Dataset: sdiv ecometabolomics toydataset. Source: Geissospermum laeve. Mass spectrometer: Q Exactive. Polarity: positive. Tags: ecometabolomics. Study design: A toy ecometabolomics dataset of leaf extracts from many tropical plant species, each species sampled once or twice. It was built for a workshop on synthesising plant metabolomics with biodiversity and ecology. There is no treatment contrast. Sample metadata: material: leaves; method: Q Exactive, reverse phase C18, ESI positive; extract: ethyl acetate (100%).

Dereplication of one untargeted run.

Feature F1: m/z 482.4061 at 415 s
{"peakList": {"89.0606": 100, "107.0710": [4, "C4H11O3+"], "133.0864": 43, "177.1127": 13, "283.1759": [87, "C12H27O7+"], "465.3809": [9, "C25H53O7+ (NH3 lost)"], "482.4085": [8, "precursor"]}}
What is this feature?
C25H56NO7+; most likely C25H52O7 as [M+NH4]+. No structure assigned. Likely class: Organooxygen compounds. Estimated probability 0.92.
Candidates for C25H52O7 [M+NH4]+, with the chance of each: CCCCCCCCCCCCCOCCOCCOCCOCCOCCOCCO 0.28; CCCCCCCCCCCC(C)OCCOCCOCCOCCOCCOCCO (in silico) 0.06; none of these 0.66

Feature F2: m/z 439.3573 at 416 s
{"peakList": {"89.0603": 26, "95.0861": [34, "C7H11+"], "107.0859": [30, "C8H11+"], "109.1016": [45, "C8H13+"], "119.0861": [24, "C9H11+"], "121.1014": [44, "C9H13+"], "133.1016": [40, "C10H13+"], "135.1166": [18, "C10H15+"], "147.1169": [16, "C11H15+"], "149.1328": [14, "C11H17+"], "161.1324": [15, "C12H17+"], "175.1486": [29, "C13H19+"], "191.1794": [17, "C14H23+"], "193.1587": [22, "C13H21O+"], "239.1484": 19, "343.2625": [41, "C23H35O2+ (C7H12 lost)"], "355.2632": [17, "C24H35O2+ (C6H12 lost)"], "439.3567": [100, "precursor"]}}
Best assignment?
The ion is C30H47O2+. Estimated probability 1.00.

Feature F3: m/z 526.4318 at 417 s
{"peakList": {"89.0604": 100, "133.0862": 56, "177.1123": 14, "327.2017": [66, "C14H31O8+"], "526.4315": [21, "precursor"]}}
Identity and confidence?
C27H60NO8+; most likely C27H56O8 as [M+NH4]+. No structure assigned. Estimated probability 0.97.
Candidates for C27H56O8 [M+NH4]+, with the chance of each: CCCCCCCCCCCCCOCCOCCOCCOCCOCCOCCOCCO 0.19; CCCCCCCCCCCC(C)OCCOCCOCCOCCOCCOCCOCCO (in silico) 0.10; none of these 0.71

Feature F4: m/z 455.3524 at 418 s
{"peakList": {"81.0705": [9, "C6H9+"], "93.0703": [10, "C7H9+"], "95.0860": [31, "C7H11+"], "107.0860": [22, "C8H11+"], "109.1017": [38, "C8H13+"], "119.0859": [7, "C9H11+"], "121.1013": [24, "C9H13+"], "123.1173": [10, "C9H15+"], "125.0962": [7, "C8H13O+"], "133.1016": [12, "C10H13+"], "135.1168": [7, "C10H15+"], "159.1163": [8, "C12H15+"], "177.1633": [10, "C13H21+"], "181.1586": [11, "C12H21O+"], "215.1802": [7, "C16H23+"], "249.1487": [69, "C15H21O3+"], "437.3409": [67, "C30H45O2+ (H2O lost)"], "455.3516": [100, "precursor"]}}
Best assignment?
The ion is C30H47O3+. Estimated probability 1.00.

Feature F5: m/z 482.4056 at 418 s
{"peakList": {"89.0603": 100, "133.0859": 48, "177.1121": 11, "283.1749": [76, "C12H27O7+"], "383.1144": 7, "383.1589": 7, "465.3781": [8, "C25H53O7+ (NH3 lost)"], "482.4037": [11, "precursor"]}}
Annotation?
C25H56NO7+; most likely C25H52O7 as [M+NH4]+. No structure assigned. Estimated probability 0.92.
Candidates for C25H52O7 [M+NH4]+, with the chance of each: CCCCCCCCCCCCCOCCOCCOCCOCCOCCOCCO 0.28; CCCCCCCCCCCC(C)OCCOCCOCCOCCOCCOCCO (in silico) 0.06; none of these 0.66
